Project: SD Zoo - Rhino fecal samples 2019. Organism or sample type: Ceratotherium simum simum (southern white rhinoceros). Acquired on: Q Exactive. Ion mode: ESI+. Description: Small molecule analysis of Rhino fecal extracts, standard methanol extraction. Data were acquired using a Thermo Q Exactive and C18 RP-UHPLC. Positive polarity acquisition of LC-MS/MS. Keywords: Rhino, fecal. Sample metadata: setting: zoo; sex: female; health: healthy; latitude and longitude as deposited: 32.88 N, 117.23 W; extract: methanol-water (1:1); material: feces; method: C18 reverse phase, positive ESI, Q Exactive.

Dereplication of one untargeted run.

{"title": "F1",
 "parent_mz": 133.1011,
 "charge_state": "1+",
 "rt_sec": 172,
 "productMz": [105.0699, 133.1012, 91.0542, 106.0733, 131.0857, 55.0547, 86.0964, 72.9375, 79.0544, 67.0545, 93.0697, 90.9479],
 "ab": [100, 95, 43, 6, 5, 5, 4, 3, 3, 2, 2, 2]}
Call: Composition C10H13+; not identified further. (p = 1.00).
Peaks: m/z 55.0547 C4H7+ (loss of C6H6); m/z 91.0542 C7H7+ (loss of C3H6); m/z 105.0699 C8H9+ (loss of C2H4); m/z 133.1012 C10H13+ (precursor)

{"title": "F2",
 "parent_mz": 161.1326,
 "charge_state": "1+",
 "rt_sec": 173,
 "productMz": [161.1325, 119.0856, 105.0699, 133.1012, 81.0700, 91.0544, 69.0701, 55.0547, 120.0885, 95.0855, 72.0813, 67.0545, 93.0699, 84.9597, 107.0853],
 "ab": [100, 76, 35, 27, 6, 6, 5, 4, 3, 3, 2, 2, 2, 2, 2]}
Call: Composition C12H17+; not identified further. (p = 0.99).
Peaks: m/z 55.0547 C4H7+; m/z 69.0701 C5H9+ (loss of C7H8); m/z 81.0700 C6H9+ (loss of C6H8); m/z 91.0544 C7H7+ (loss of C5H10); m/z 105.0699 C8H9+ (loss of C4H8); m/z 119.0856 C9H11+ (loss of C3H6); m/z 133.1012 C10H13+ (loss of C2H4); m/z 161.1325 C12H17+ (precursor)

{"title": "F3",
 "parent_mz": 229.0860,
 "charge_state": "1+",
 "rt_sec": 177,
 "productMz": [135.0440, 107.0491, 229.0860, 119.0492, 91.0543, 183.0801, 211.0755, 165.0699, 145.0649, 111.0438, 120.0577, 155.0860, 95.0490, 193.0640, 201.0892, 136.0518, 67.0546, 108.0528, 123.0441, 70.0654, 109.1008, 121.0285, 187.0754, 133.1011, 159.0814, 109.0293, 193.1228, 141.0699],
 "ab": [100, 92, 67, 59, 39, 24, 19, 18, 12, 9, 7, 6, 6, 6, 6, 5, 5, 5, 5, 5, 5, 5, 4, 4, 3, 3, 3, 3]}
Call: Composition C14H13O3+; not identified further. Class: Stilbenes. (p = 1.00).
Peaks: m/z 67.0546 C5H7+; m/z 91.0543 C7H7+; m/z 95.0490 C6H7O+; m/z 107.0491 C7H7O+; m/z 111.0438 C6H7O2+; m/z 119.0492 C8H7O+; m/z 121.0285 C7H5O2+; m/z 123.0441 C7H7O2+; m/z 135.0440 C8H7O2+ (loss of C6H6O); m/z 145.0649 C10H9O+ (loss of C4H4O2); m/z 155.0860 C12H11+ (loss of C2H2O3); m/z 165.0699 C13H9+ (loss of CH2O2 + H2O); m/z 183.0801 C13H11O+ (loss of CH2O2); m/z 193.0640 C14H9O+ (loss of 2 H2O); m/z 211.0755 C14H11O2+ (loss of H2O); m/z 229.0860 C14H13O3+ (precursor)

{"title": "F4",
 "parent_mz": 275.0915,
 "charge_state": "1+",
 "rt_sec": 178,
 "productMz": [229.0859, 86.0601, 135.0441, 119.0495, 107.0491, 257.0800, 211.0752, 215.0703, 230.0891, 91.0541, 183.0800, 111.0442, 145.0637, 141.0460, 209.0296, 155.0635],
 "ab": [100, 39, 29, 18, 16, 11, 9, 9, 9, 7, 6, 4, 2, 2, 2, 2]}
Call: Ion C15H15O5+, likely [M+H]+ of C15H14O5; structure open. Class: Stilbenes. (p = 0.99).
Peaks: m/z 91.0541 C7H7+; m/z 107.0491 C7H7O+; m/z 119.0495 C8H7O+; m/z 135.0441 C8H7O2+; m/z 183.0800 C13H11O+ (loss of C2H4O4); m/z 211.0752 C14H11O2+ (loss of CH2O2 + H2O); m/z 215.0703 C13H11O3+ (loss of C2H4O2); m/z 229.0859 C14H13O3+ (loss of CH2O2); m/z 257.0800 C15H13O4+ (loss of H2O)

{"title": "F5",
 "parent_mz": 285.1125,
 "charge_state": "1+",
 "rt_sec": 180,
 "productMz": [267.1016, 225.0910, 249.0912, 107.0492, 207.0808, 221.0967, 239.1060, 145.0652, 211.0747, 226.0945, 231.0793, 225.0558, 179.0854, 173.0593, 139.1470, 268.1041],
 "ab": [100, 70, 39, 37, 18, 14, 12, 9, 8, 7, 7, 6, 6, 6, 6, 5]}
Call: Composition C17H17O4+; not identified further. (p = 1.00).
Peaks: m/z 107.0492 C7H7O+; m/z 145.0652 C10H9O+; m/z 173.0593 C11H9O2+; m/z 179.0854 C14H11+; m/z 207.0808 C15H11O+ (loss of C2H6O3); m/z 211.0747 C14H11O2+ (loss of C3H6O2); m/z 221.0967 C16H13O+ (loss of CH2O2 + H2O); m/z 225.0910 C15H13O2+ (loss of C2H4O2); m/z 239.1060 C16H15O2+ (loss of CH2O2); m/z 249.0912 C17H13O2+ (loss of 2 H2O); m/z 267.1016 C17H15O3+ (loss of H2O)

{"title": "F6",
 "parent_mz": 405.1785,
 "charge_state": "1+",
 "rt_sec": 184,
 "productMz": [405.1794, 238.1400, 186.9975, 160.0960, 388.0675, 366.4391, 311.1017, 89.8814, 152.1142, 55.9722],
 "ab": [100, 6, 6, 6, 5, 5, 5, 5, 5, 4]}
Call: Unknown.

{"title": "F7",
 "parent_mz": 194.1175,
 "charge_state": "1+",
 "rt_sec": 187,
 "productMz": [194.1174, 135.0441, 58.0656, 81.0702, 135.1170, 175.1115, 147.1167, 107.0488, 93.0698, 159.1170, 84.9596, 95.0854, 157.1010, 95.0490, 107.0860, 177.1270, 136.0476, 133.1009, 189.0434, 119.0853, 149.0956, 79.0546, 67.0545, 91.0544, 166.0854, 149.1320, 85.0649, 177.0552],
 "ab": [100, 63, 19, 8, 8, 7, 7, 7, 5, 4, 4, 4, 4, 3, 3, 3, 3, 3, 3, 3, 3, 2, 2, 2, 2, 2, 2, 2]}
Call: Composition C11H16NO2+; not identified further. (p = 1.00).
Peaks: m/z 58.0656 C3H8N+; m/z 81.0702 C6H9+; m/z 93.0698 C7H9+; m/z 95.0490 C6H7O+ (loss of C5H9NO); m/z 95.0854 C7H11+ (loss of C4H5NO2); m/z 107.0488 C7H7O+ (loss of C4H9NO); m/z 107.0860 C8H11+ (loss of C3H5NO2); m/z 119.0853 C9H11+ (loss of C2H5NO2); m/z 133.1009 C10H13+ (loss of CH3NO2); m/z 135.0441 C8H7O2+ (loss of C3H9N); m/z 135.1170 C10H15+ (loss of CHNO2); m/z 149.0956 C10H13O+ (loss of CH3NO); m/z 194.1174 C11H16NO2+ (precursor)
Chance of each structure for C11H16NO2 [M]+: (4-carboxyphenyl)methyl-trimethylazanium, C[N+](C)(C)Cc1ccc(C(=O)O)cc1 (30%); other (70%)

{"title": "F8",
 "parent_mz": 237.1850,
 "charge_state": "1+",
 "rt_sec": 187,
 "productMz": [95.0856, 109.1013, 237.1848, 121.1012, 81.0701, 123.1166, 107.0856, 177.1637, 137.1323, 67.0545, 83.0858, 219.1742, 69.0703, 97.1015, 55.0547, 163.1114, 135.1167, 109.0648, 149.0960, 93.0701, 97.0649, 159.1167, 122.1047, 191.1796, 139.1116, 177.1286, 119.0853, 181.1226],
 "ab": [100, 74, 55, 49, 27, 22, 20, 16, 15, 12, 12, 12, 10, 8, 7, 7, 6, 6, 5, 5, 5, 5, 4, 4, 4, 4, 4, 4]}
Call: Ion C15H25O2+, likely [M+H]+ of C15H24O2; structure open. (p = 0.86).
Peaks: m/z 55.0547 C4H7+; m/z 67.0545 C5H7+; m/z 69.0703 C5H9+; m/z 81.0701 C6H9+; m/z 83.0858 C6H11+; m/z 93.0701 C7H9+; m/z 95.0856 C7H11+; m/z 97.0649 C6H9O+; m/z 97.1015 C7H13+; m/z 107.0856 C8H11+; m/z 109.0648 C7H9O+; m/z 109.1013 C8H13+; m/z 119.0853 C9H11+; m/z 121.1012 C9H13+; m/z 123.1166 C9H15+; m/z 135.1167 C10H15+; m/z 137.1323 C10H17+; m/z 139.1116 C9H15O+ (loss of C6H10O); m/z 149.0960 C10H13O+ (loss of C5H12O); m/z 159.1167 C12H15+ (loss of C3H10O2); m/z 163.1114 C11H15O+ (loss of C4H10O); m/z 177.1637 C13H21+ (loss of C2H4O2); m/z 181.1226 C11H17O2+ (loss of C4H8); m/z 191.1796 C14H23+ (loss of CH2O2); m/z 219.1742 C15H23O+ (loss of H2O); m/z 237.1848 C15H25O2+ (precursor)

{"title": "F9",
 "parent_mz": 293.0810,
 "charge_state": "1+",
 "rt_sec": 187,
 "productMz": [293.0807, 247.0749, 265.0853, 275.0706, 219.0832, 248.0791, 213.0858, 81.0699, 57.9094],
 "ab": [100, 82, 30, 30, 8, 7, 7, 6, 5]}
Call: Composition C18H13O4+; not identified further. (p = 1.00).
Peaks: m/z 247.0749 C17H11O2+ (loss of CH2O2); m/z 265.0853 C17H13O3+ (loss of CO); m/z 275.0706 C18H11O3+ (loss of H2O); m/z 293.0807 C18H13O4+ (precursor)

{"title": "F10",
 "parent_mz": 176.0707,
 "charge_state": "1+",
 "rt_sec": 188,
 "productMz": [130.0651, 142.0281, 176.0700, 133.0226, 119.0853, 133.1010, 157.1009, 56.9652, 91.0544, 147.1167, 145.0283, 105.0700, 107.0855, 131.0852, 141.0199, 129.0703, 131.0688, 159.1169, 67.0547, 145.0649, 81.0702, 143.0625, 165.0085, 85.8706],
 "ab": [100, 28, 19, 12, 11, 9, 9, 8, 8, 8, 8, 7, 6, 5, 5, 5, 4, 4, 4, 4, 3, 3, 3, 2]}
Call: Ion C10H10NO2+, likely [M+H]+ of C10H9NO2; structure open. Class: Indoles and derivatives. (p = 0.99).
Peaks: m/z 91.0544 C7H7+ (loss of C3H3NO2); m/z 105.0700 C8H9+ (loss of C2HNO2); m/z 130.0651 C9H8N+ (loss of CH2O2); m/z 145.0283 C9H5O2+ (loss of CH5N); m/z 176.0700 C10H10NO2+ (precursor)
Chance of each structure for C10H9NO2 [M+H]+: Indole-3-acetic acid, O=C(O)Cc1c[nH]c2ccccc12 (38%); 1,2-dihydroquinoline-2-carboxylic acid, O=C(O)C1C=Cc2ccccc2N1 (4%); other (58%)

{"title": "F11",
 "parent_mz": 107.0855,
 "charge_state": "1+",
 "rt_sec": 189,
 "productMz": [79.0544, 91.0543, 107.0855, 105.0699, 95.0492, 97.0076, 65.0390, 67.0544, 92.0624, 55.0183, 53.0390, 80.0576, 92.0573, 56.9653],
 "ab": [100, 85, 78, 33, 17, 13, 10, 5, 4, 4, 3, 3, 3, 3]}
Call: Composition C8H11+; not identified further. (p = 1.00).
Peaks: m/z 65.0390 C5H5+ (loss of C3H6); m/z 67.0544 C5H7+ (loss of C3H4); m/z 79.0544 C6H7+ (loss of C2H4); m/z 91.0543 C7H7+ (loss of CH4); m/z 107.0855 C8H11+ (precursor)

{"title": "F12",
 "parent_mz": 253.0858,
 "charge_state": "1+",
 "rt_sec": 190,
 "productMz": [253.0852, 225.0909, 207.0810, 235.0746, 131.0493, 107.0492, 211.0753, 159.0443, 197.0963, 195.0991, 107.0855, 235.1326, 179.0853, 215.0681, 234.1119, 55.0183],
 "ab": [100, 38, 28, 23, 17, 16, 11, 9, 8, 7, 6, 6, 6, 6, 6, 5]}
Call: Composition C16H13O3+; not identified further. (p = 1.00).
Peaks: m/z 55.0183 C3H3O+; m/z 107.0492 C7H7O+; m/z 131.0493 C9H7O+; m/z 159.0443 C10H7O2+ (loss of C6H6O); m/z 179.0853 C14H11+ (loss of C2H2O3); m/z 197.0963 C14H13O+ (loss of C2O2); m/z 207.0810 C15H11O+ (loss of CH2O2); m/z 211.0753 C14H11O2+ (loss of C2H2O); m/z 225.0909 C15H13O2+ (loss of CO); m/z 235.0746 C16H11O2+ (loss of H2O); m/z 253.0852 C16H13O3+ (precursor)

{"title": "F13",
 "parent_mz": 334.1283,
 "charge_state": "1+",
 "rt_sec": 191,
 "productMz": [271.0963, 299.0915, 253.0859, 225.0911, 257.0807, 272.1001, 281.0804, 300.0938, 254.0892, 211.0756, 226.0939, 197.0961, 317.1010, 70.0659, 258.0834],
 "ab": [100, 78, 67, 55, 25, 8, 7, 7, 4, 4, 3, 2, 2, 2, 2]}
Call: Composition C17H20NO6+; not identified further. (p = 1.00).
Peaks: m/z 225.0911 C15H13O2+; m/z 253.0859 C16H13O3+ (loss of CH7NO3); m/z 257.0807 C15H13O4+ (loss of C2H7NO2); m/z 271.0963 C16H15O4+ (loss of CH5NO2); m/z 281.0804 C17H13O4+ (loss of 2 H2O + NH3); m/z 299.0915 C17H15O5+ (loss of H2O + NH3)

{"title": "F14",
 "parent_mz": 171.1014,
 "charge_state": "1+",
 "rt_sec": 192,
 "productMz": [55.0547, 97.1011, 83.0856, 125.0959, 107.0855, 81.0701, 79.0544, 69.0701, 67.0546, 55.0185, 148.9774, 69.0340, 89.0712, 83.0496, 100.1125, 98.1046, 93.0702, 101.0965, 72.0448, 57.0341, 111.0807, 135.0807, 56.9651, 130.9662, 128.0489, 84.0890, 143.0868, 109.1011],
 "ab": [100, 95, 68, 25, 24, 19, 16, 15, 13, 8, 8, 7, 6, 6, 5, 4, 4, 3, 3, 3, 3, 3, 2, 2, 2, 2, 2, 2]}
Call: Composition C9H15O3+; not identified further. Class: Lactones. (p = 1.00).
Peaks: m/z 55.0185 C3H3O+; m/z 55.0547 C4H7+; m/z 67.0546 C5H7+; m/z 69.0340 C4H5O+; m/z 69.0701 C5H9+; m/z 79.0544 C6H7+ (loss of C3H8O3); m/z 81.0701 C6H9+ (loss of C3H6O3); m/z 83.0496 C5H7O+ (loss of C4H8O2); m/z 83.0856 C6H11+ (loss of C3H4O3); m/z 93.0702 C7H9+ (loss of C2H6O3); m/z 97.1011 C7H13+ (loss of C2H2O3); m/z 107.0855 C8H11+ (loss of CH2O2 + H2O); m/z 125.0959 C8H13O+ (loss of CH2O2)

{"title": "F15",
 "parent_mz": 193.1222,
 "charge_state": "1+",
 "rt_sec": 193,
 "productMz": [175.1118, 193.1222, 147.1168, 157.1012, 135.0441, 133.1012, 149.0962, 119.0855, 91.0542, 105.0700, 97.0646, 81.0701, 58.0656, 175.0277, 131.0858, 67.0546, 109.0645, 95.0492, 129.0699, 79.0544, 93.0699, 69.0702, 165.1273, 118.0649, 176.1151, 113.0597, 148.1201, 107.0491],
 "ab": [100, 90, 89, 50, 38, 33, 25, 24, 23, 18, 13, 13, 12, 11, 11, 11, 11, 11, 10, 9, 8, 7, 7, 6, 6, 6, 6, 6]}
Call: Composition C12H17O2+; not identified further. (p = 1.00).
Peaks: m/z 67.0546 C5H7+; m/z 69.0702 C5H9+; m/z 79.0544 C6H7+; m/z 81.0701 C6H9+; m/z 91.0542 C7H7+; m/z 93.0699 C7H9+; m/z 95.0492 C6H7O+ (loss of C6H10O); m/z 97.0646 C6H9O+ (loss of C6H8O); m/z 105.0700 C8H9+ (loss of C4H8O2); m/z 107.0491 C7H7O+ (loss of C5H10O); m/z 109.0645 C7H9O+ (loss of C5H8O); m/z 113.0597 C6H9O2+ (loss of C6H8); m/z 119.0855 C9H11+ (loss of C3H6O2); m/z 129.0699 C10H9+ (loss of C2H8O2); m/z 131.0858 C10H11+ (loss of C2H6O2); m/z 133.1012 C10H13+ (loss of C2H4O2); m/z 135.0441 C8H7O2+ (loss of C4H10); m/z 147.1168 C11H15+ (loss of CH2O2); m/z 149.0962 C10H13O+ (loss of C2H4O); m/z 157.1012 C12H13+ (loss of 2 H2O); m/z 165.1273 C11H17O+ (loss of CO); m/z 175.1118 C12H15O+ (loss of H2O); m/z 193.1222 C12H17O2+ (precursor)

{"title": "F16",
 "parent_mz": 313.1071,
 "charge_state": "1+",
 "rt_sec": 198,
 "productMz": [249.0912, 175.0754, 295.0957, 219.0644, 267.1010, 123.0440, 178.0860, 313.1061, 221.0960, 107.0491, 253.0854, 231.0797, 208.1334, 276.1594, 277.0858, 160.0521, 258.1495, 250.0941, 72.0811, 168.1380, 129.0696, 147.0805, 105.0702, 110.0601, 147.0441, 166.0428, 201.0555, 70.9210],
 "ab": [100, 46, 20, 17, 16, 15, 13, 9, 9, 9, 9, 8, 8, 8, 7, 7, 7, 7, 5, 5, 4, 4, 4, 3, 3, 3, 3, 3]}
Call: Ion C18H17O5+, likely [M+H]+ of C18H16O5; structure open. (p = 0.93).
Peaks: m/z 107.0491 C7H7O+; m/z 123.0440 C7H7O2+; m/z 129.0696 C10H9+; m/z 175.0754 C11H11O2+; m/z 219.0644 C12H11O4+ (loss of C6H6O); m/z 221.0960 C16H13O+ (loss of C2H4O4); m/z 231.0797 C17H11O+ (loss of CH6O4); m/z 249.0912 C17H13O2+ (loss of CH2O2 + H2O); m/z 253.0854 C16H13O3+ (loss of C2H4O2); m/z 267.1010 C17H15O3+ (loss of CH2O2); m/z 277.0858 C18H13O3+ (loss of 2 H2O); m/z 295.0957 C18H15O4+ (loss of H2O); m/z 313.1061 C18H17O5+ (precursor)

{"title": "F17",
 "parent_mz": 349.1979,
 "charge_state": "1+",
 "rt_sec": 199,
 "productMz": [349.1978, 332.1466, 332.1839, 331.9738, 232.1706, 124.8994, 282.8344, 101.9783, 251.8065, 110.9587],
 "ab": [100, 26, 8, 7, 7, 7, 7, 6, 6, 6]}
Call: Unassigned.

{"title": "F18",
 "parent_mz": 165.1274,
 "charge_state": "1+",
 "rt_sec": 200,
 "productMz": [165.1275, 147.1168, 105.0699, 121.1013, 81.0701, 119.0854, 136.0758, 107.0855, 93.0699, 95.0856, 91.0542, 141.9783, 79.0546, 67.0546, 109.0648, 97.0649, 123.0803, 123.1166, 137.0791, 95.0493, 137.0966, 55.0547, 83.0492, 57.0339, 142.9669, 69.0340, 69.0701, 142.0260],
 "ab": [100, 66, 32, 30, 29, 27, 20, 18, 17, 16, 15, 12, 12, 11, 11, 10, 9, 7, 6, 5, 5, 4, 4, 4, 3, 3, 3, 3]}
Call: Composition C11H17O+; not identified further. Class: Organooxygen compounds. (p = 1.00).
Peaks: m/z 55.0547 C4H7+; m/z 57.0339 C3H5O+; m/z 67.0546 C5H7+ (loss of C6H10O); m/z 69.0340 C4H5O+ (loss of C7H12); m/z 69.0701 C5H9+ (loss of C6H8O); m/z 79.0546 C6H7+ (loss of C5H10O); m/z 81.0701 C6H9+ (loss of C5H8O); m/z 83.0492 C5H7O+ (loss of C6H10); m/z 91.0542 C7H7+ (loss of C4H10O); m/z 93.0699 C7H9+ (loss of C4H8O); m/z 95.0493 C6H7O+ (loss of C5H10); m/z 95.0856 C7H11+ (loss of C4H6O); m/z 97.0649 C6H9O+ (loss of C5H8); m/z 105.0699 C8H9+ (loss of C3H8O); m/z 107.0855 C8H11+ (loss of C3H6O); m/z 109.0648 C7H9O+ (loss of C4H8); m/z 119.0854 C9H11+ (loss of C2H6O); m/z 121.1013 C9H13+ (loss of C2H4O); m/z 123.0803 C8H11O+ (loss of C3H6); m/z 123.1166 C9H15+ (loss of C2H2O); m/z 137.0966 C9H13O+ (loss of C2H4); m/z 147.1168 C11H15+ (loss of H2O); m/z 165.1275 C11H17O+ (precursor)

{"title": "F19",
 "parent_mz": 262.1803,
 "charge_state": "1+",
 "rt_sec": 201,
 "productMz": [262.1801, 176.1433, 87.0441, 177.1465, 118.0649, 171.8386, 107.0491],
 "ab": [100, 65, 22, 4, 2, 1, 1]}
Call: Composition C16H24NO2+; not identified further. (p = 0.94).
Peaks: m/z 87.0441 C4H7O2+; m/z 176.1433 C12H18N+ (loss of C4H6O2); m/z 262.1801 C16H24NO2+ (precursor)

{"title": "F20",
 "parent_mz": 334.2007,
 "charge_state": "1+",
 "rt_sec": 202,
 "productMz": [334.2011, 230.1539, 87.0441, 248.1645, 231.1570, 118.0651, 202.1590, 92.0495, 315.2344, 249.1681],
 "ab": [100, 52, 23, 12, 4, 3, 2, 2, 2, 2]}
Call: Composition C19H28NO4+; not identified further. (p = 0.99).
Peaks: m/z 87.0441 C4H7O2+; m/z 118.0651 C8H8N+; m/z 202.1590 C14H20N+; m/z 230.1539 C15H20NO+; m/z 248.1645 C15H22NO2+ (loss of C4H6O2); m/z 334.2011 C19H28NO4+ (precursor)
